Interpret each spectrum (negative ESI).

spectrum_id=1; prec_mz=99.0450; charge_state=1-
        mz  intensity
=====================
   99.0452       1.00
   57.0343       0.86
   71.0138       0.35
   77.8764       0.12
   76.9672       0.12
Likely formula C5H8O2 ([M-H]-, ion C5H7O2-). Confidence 0.90. It comes off at 9.0 min. Energy setting: 40.
Annotated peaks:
  57.0343 C3H5O-
  71.0138 C3H3O2-
  99.0452 precursor
Ranked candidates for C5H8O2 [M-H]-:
  Acetylacetone, CC(=O)CC(C)=O (32%)
  Gamma-Valerolactone, CC1CCC(=O)O1 (4%)
  none of these (64%)

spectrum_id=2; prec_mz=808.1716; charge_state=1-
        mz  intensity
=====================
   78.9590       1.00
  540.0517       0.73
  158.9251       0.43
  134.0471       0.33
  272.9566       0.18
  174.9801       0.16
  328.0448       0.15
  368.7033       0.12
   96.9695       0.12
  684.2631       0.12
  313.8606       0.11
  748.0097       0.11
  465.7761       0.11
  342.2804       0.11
Unassigned. It comes off at 9.0 min. Energy setting: 40.

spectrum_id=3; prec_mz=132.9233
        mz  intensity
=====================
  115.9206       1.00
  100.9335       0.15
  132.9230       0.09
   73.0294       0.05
Unknown. It comes off at 9.0 min. Energy setting: 40.

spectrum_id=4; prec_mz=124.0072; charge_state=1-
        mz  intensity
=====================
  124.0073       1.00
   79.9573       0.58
Taurine, NCCS(=O)(=O)O; C2H7NO3S, [M-H]-. No standard was run. Class: Organic sulfonic acids and derivatives. Confidence 0.97. It comes off at 9.0 min. Energy setting: 40.
Ranked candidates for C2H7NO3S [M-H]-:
  Taurine, NCCS(=O)(=O)O (97%)
  none of these (3%)

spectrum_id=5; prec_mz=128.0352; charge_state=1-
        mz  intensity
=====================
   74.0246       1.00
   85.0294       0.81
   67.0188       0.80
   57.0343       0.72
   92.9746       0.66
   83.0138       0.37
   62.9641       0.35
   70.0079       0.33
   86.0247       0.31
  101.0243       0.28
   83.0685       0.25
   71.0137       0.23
Ion formula C5H6NO3-; adduct and structure open. Confidence 0.99. It comes off at 9.0 min. Energy setting: 40.
Annotated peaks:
  57.0343 C3H5O-
  67.0188 C4H3O-
  71.0137 C3H3O2-
  74.0246 C2H4NO2-
  83.0138 C4H3O2-
  85.0294 C4H5O2-
  86.0247 C3H4NO2-
  101.0243 C4H5O3-

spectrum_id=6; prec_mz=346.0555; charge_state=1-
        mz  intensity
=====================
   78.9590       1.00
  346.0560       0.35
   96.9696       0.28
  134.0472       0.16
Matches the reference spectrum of adenosine 5'-monophosphate. Formula C10H14N5O7P, ion [M-H]-, structure Nc1ncnc2c1ncn2C1OC(COP(=O)(O)O)C(O)C1O. Ambiguous: 3'-AMP (Nc1ncnc2c1ncn2C1OC(CO)C(OP(=O)(O)O)C1O) fits too. Class: Purine nucleotides. It comes off at 9.0 min. Energy setting: 40.
Annotated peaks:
  78.9590 O3P-
  96.9696 H2O4P-
  134.0472 C5H4N5-
  346.0560 precursor

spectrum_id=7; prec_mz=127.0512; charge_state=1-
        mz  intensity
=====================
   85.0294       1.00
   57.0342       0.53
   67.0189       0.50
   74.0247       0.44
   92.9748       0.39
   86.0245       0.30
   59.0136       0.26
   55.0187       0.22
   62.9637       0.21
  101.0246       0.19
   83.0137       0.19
Ion formula C5H7N2O2-; adduct and structure open. Class: Carboxylic acids and derivatives. Confidence 1.00. It comes off at 9.0 min. Energy setting: 40.
Annotated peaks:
  55.0187 C3H3O-
  57.0342 C3H5O-
  59.0136 C2H3O2-
  67.0189 C4H3O-
  74.0247 C2H4NO2-
  83.0137 C4H3O2-
  85.0294 C4H5O2-
  86.0245 C3H4NO2-

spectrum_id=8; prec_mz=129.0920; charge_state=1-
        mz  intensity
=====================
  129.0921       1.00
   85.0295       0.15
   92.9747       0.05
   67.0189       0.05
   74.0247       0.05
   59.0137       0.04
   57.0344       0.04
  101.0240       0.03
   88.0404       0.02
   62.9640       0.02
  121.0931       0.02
Ion formula C7H13O2-; adduct and structure open. Confidence 0.95. It comes off at 9.0 min. Energy setting: 40.
Annotated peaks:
  57.0344 C3H5O-
  59.0137 C2H3O2-
  67.0189 C4H3O-
  85.0295 C4H5O2-
  129.0921 precursor

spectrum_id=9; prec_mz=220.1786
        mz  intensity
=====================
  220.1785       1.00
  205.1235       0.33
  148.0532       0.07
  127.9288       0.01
Unassigned. It comes off at 9.1 min. Energy setting: 40.

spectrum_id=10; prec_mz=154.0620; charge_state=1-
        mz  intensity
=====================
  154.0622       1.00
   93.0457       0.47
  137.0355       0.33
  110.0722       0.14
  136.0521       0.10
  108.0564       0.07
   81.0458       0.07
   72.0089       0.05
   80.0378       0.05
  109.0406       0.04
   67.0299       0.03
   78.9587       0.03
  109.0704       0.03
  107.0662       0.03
Neutral formula C6H9N3O2 ([M-H]-); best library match histidine, SMILES NC(Cc1cnc[nH]1)C(=O)O. (Carboxylic acids and derivatives). It comes off at 9.1 min. Energy setting: 40.
Annotated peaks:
  67.0299 C3H3N2-
  72.0089 C2H2NO2-
  80.0378 C4H4N2-•
  81.0458 C4H5N2- from *Cc1cnc[nH]1
  93.0457 C5H5N2-
  108.0564 C5H6N3-
  109.0406 C5H5N2O-
  110.0722 C5H8N3-
  136.0521 C6H6N3O-
  137.0355 C6H5N2O2-
  154.0622 precursor

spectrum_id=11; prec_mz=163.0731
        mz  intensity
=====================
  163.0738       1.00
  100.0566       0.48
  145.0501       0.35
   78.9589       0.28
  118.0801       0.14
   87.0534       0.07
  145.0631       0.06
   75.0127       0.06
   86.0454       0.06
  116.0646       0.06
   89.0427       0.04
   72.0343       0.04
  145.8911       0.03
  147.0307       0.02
Unassigned. It comes off at 9.1 min. Energy setting: 40.

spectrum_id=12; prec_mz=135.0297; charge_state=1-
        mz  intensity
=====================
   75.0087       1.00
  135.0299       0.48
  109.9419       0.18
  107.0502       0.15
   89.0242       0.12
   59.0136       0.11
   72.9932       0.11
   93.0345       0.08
[M-H]- of C4H8O5. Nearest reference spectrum Threonic acid, O=C(O)C(O)C(O)CO; the fit is partial, so an isomer is as likely. Belongs to Organooxygen compounds. It comes off at 9.1 min. Energy setting: 40.
Annotated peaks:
  59.0136 C2H3O2-
  72.9932 C2HO3-
  75.0087 C2H3O3-
  89.0242 C3H5O3-
  135.0299 precursor

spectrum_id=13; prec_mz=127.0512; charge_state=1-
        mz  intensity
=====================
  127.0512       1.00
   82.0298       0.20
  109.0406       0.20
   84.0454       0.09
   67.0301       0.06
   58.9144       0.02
Ion formula C5H7N2O2-; adduct and structure open. Confidence 1.00. It comes off at 9.1 min. Energy setting: 40.
Annotated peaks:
  67.0301 C3H3N2-
  82.0298 C4H4NO-
  84.0454 C4H6NO-
  109.0406 C5H5N2O-
  127.0512 precursor

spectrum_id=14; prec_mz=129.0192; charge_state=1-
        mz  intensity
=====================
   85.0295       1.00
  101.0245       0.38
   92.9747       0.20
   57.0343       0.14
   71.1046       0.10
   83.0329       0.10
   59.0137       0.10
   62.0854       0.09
Ion formula C5H5O4-; adduct and structure open. Confidence 1.00. It comes off at 9.1 min. Energy setting: 40.
Annotated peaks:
  57.0343 C3H5O-
  59.0137 C2H3O2-
  85.0295 C4H5O2-
  101.0245 C4H5O3-

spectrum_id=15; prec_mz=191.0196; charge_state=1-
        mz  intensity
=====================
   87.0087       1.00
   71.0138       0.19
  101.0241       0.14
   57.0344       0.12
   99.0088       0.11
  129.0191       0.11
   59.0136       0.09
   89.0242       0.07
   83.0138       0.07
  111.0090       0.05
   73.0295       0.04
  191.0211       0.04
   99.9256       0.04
Level 3: related to the [M-H]- ion of 2-keto-3-deoxy-d-gluconic acid, O=C(O)C(=O)CC(O)C(O)CO, with +O -H2 (+13.9793 Da). Likely C6H8O7, observed as [M-H]-. Most simply CH2 oxidized to a carbonyl, position undetermined. The scaffold is a hypothesis. It comes off at 9.1 min. Energy setting: 40.
Annotated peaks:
  57.0344 C3H5O-
  59.0136 C2H3O2-
  71.0138 C3H3O2-
  73.0295 C3H5O2-
  83.0138 C4H3O2-
  87.0087 C3H3O3-
  99.0088 C4H3O3-
  129.0191 C5H5O4-
  191.0211 precursor

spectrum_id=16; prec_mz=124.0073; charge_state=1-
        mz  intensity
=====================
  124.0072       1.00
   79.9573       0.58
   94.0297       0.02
Taurine, NCCS(=O)(=O)O; C2H7NO3S, [M-H]-. No standard was run. Class: Organic sulfonic acids and derivatives. Confidence 0.95. It comes off at 9.2 min. Energy setting: 40.
Ranked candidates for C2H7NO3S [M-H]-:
  Taurine, NCCS(=O)(=O)O (95%)
  none of these (5%)

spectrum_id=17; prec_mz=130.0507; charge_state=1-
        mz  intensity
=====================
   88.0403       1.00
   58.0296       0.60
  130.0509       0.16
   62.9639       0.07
Ion formula C5H8NO3-; adduct and structure open. Class: Carboxylic acids and derivatives. Possibly formed in the source. Confidence 1.00. It comes off at 9.2 min. Energy setting: 40.
Annotated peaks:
  58.0296 C2H4NO-
  88.0403 C3H6NO2-
  130.0509 precursor

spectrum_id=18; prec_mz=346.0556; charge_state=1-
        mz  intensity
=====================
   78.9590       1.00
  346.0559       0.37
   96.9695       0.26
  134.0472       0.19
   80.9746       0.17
Neutral formula C10H14N5O7P ([M-H]-); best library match adenosine 5'-monophosphate, SMILES Nc1ncnc2c1ncn2C1OC(COP(=O)(O)O)C(O)C1O. The isomer 3'-AMP (Nc1ncnc2c1ncn2C1OC(CO)C(OP(=O)(O)O)C1O) fits about as well. (Nucleosides, nucleotides, and analogues / Purine nucleotides). It comes off at 9.2 min. Energy setting: 40.
Annotated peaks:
  78.9590 O3P-
  96.9695 H2O4P-
  134.0472 C5H4N5-
  346.0559 precursor

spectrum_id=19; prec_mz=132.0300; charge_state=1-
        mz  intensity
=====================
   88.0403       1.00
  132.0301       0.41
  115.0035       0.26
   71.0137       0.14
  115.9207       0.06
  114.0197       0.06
Ion formula C4H6NO4-; adduct and structure open. Class: Carboxylic acids and derivatives. Confidence 1.00. It comes off at 9.2 min. Energy setting: 40.
Annotated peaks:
  71.0137 C3H3O2-
  88.0403 C3H6NO2-
  114.0197 C4H4NO3-
  115.0035 C4H3O4-
  132.0301 precursor

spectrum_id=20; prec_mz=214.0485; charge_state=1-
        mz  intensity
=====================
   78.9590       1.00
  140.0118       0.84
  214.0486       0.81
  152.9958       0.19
Ion formula C5H13NO6P-; adduct and structure open. Class: Glycerophospholipids. Confidence 1.00. It comes off at 9.2 min. Energy setting: 40.
Annotated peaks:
  78.9590 O3P-
  140.0118 C2H7NO4P-
  152.9958 C3H6O5P-
  214.0486 precursor

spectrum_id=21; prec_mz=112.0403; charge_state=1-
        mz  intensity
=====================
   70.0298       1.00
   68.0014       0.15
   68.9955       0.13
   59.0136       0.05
Likely formula C5H7NO2 ([M-H]-, ion C5H6NO2-). Confidence 0.92. It comes off at 9.2 min. Energy setting: 40.
Annotated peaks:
  59.0136 C2H3O2-
  70.0298 C3H4NO-
Ranked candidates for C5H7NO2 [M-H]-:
  N-(1-hydroxyethenyl)prop-2-enamide, C=CC(=O)NC(=C)O (27%)
  Glutarimide, O=C1CCCC(=O)N1 (14%)
  none of these (59%)

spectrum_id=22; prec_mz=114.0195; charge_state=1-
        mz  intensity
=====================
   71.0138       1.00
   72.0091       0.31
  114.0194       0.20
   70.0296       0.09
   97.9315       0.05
Likely formula C4H5NO3 ([M-H]-, ion C4H4NO3-). Confidence 0.98. It comes off at 9.2 min. Energy setting: 40.
Annotated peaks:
  70.0296 C3H4NO-
  71.0138 C3H3O2-
  72.0091 C2H2NO2-
  114.0194 precursor
Ranked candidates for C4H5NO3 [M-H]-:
  4-oxoazetidine-2-carboxylic acid, O=C1CC(C(=O)O)N1 (27%)
  1H-pyrrole-2,3,5-triol, Oc1cc(O)c(O)[nH]1 (7%)
  none of these (66%)

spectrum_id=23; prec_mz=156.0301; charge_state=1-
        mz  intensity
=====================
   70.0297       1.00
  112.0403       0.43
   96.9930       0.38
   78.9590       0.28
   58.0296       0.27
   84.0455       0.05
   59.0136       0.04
Likely formula C6H7NO4 ([M-H]-, ion C6H6NO4-). Confidence 0.96. It comes off at 9.2 min. Energy setting: 40.
Annotated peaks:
  58.0296 C2H4NO-
  59.0136 C2H3O2-
  70.0297 C3H4NO-
  84.0455 C4H6NO-
  96.9930 C4HO3-
  112.0403 C5H6NO2-
Ranked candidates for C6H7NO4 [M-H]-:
  N-(2,5-dioxooxolan-3-yl)acetamide, CC(=O)NC1CC(=O)OC1=O (18%)
  CC(=O)NC(=O)C=CC(=O)O (in silico) (4%)
  CC(=O)N1C(=O)CC1C(=O)O (in silico) (3%)
  none of these (75%)

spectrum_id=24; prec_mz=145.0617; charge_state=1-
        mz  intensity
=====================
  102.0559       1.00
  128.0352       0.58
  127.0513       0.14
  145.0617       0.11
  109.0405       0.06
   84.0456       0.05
Glutamine, NC(=O)CCC(N)C(=O)O; C5H10N2O3, [M-H]-. No standard was run. Class: Carboxylic acids and derivatives. Confidence 0.90. It comes off at 9.2 min. Energy setting: 40.
Annotated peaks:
  84.0456 C4H6NO-
  102.0559 C4H8NO2-
  109.0405 C5H5N2O-
  127.0513 C5H7N2O2-
  128.0352 C5H6NO3-
  145.0617 precursor
Ranked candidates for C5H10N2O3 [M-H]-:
  Glutamine, NC(=O)CCC(N)C(=O)O (90%)
  none of these (10%)

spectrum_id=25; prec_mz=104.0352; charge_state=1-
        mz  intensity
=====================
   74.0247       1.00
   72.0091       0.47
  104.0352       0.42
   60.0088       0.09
Likely formula C3H7NO3 ([M-H]-, ion C3H6NO3-). Confidence 0.97. It comes off at 9.2 min. Energy setting: 40.
Annotated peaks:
  60.0088 CH2NO2-
  72.0091 C2H2NO2-
  74.0247 C2H4NO2-
  104.0352 precursor
Ranked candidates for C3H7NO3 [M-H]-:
  SERINE, NC(CO)C(=O)O (22%)
  2,3-dihydroxypropanamide, NC(=O)C(O)CO (4%)
  none of these (74%)

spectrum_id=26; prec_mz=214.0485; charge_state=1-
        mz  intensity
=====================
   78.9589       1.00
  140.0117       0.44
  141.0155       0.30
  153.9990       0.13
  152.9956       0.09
Ion formula C5H13NO6P-; adduct and structure open. Class: Glycerophospholipids. Confidence 1.00. It comes off at 9.3 min. Energy setting: 40.
Annotated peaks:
  78.9589 O3P-
  140.0117 C2H7NO4P-
  152.9956 C3H6O5P-

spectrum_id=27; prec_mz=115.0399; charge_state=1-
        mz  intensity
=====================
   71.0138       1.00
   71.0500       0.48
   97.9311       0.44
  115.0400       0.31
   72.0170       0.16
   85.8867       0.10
Likely formula C5H8O3 ([M-H]-, ion C5H7O3-). Confidence 0.97. It comes off at 9.3 min. Energy setting: 40.
Annotated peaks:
  71.0138 C3H3O2-
  71.0500 C4H7O-
  115.0400 precursor
Ranked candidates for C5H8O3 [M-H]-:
  2-Oxopentanoic acid, CCCC(=O)C(=O)O (37%)
  2,3-dimethyloxirane-2-carboxylic acid, CC1OC1(C)C(=O)O (7%)
  4-hydroxy-2-methylbut-2-enoic acid, CC(=CCO)C(=O)O (6%)
  none of these (50%)

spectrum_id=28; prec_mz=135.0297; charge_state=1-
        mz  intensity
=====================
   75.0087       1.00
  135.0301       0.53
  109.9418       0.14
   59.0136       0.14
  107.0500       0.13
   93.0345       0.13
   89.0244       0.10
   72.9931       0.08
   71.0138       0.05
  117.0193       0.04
Neutral formula C4H8O5 ([M-H]-); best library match Threonic acid, SMILES O=C(O)C(O)C(O)CO. Stereochemistry is not determined. Compound class: Organic oxygen compounds / Organooxygen compounds. It comes off at 9.3 min. Energy setting: 40.
Annotated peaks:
  59.0136 C2H3O2- acetate or sugar cross-ring ion
  71.0138 C3H3O2-
  72.9931 C2HO3-
  75.0087 C2H3O3-
  89.0244 C3H5O3-
  117.0193 C4H5O4-
  135.0301 precursor

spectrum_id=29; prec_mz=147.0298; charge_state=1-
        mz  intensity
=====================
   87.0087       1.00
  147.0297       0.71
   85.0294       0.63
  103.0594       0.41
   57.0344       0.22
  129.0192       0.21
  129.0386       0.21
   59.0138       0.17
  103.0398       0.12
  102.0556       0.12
Putatively Citramalic acid (C5H8O5, [M-H]-): CC(O)(CC(=O)O)C(=O)O. Class: Lipids and lipid-like molecules / Fatty Acyls. It comes off at 9.3 min. Energy setting: 40.
Annotated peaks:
  57.0344 C3H5O-
  59.0138 C2H3O2- acetate or sugar cross-ring ion
  85.0294 C4H5O2-
  87.0087 C3H3O3-
  103.0398 C4H7O3-
  129.0192 C5H5O4-
  147.0297 precursor

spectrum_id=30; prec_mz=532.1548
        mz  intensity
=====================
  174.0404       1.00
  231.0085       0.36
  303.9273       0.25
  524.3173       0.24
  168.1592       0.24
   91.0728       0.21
No confident match or formula. It comes off at 9.3 min. Energy setting: 40.

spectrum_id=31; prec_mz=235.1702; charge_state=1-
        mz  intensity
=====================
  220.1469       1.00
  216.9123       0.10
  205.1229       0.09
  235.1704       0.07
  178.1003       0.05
Likely formula C15H24O2 ([M-H]-, ion C15H23O2-). Class: Phenols. Confidence 0.98. It comes off at 9.3 min. Energy setting: 40.
Annotated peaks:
  205.1229 C13H17O2-
  220.1469 C14H20O2-•
  235.1704 precursor
Ranked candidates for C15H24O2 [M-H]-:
  2,6-di-tert-butyl-4-methoxyphenol, COc1cc(C(C)(C)C)c(O)c(C(C)(C)C)c1 (30%)
  2,5-Di-tert-butyl-4-methoxyphenol, COc1cc(C(C)(C)C)c(O)cc1C(C)(C)C (16%)
  none of these (54%)

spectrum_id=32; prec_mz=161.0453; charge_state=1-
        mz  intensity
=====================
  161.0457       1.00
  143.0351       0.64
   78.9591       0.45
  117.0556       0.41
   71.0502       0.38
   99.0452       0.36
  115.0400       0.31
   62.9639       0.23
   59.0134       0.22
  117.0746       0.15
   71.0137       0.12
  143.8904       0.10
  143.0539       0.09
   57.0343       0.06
Ion formula C6H9O5-; adduct and structure open. Confidence 1.00. It comes off at 9.4 min. Energy setting: 40.
Annotated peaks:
  57.0343 C3H5O-
  59.0134 C2H3O2-
  71.0137 C3H3O2-
  71.0502 C4H7O-
  99.0452 C5H7O2-
  115.0400 C5H7O3-
  117.0556 C5H9O3-
  143.0351 C6H7O4-
  161.0457 precursor

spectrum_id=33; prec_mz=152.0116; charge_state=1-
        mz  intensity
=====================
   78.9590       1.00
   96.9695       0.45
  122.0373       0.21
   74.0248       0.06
Likely formula C3H8NO4P ([M-H]-, ion C3H7NO4P-). Confidence 0.91. It comes off at 9.4 min. Energy setting: 40.
Annotated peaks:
  78.9590 O3P-
  96.9695 H2O4P-
Ranked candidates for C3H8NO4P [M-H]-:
  1-aminoprop-2-enyl dihydrogen phosphate, C=CC(N)OP(=O)(O)O (7%)
  (prop-2-enylamino) dihydrogen phosphate, C=CCNOP(=O)(O)O (3%)
  (1-aminocyclopropyl) dihydrogen phosphate, NC1(OP(=O)(O)O)CC1 (3%)
  none of these (87%)

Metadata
Acquired on: Thermo Q Exactive HF-X Orbitrap
Preparation in this study: Tissue (10 mg) extracted in 80% methanol with heavy-labelled internal standards; HILIC ZIC-pHILIC pH 9; Q Exactive HF-X, positive/negative polarity switching, full MS; pooled QC injected regularly.
Study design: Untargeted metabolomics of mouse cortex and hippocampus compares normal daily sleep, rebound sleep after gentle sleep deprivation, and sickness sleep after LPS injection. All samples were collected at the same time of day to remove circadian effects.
Run type: pooled QC
Method: data-dependent MS/MS, negative mode
Run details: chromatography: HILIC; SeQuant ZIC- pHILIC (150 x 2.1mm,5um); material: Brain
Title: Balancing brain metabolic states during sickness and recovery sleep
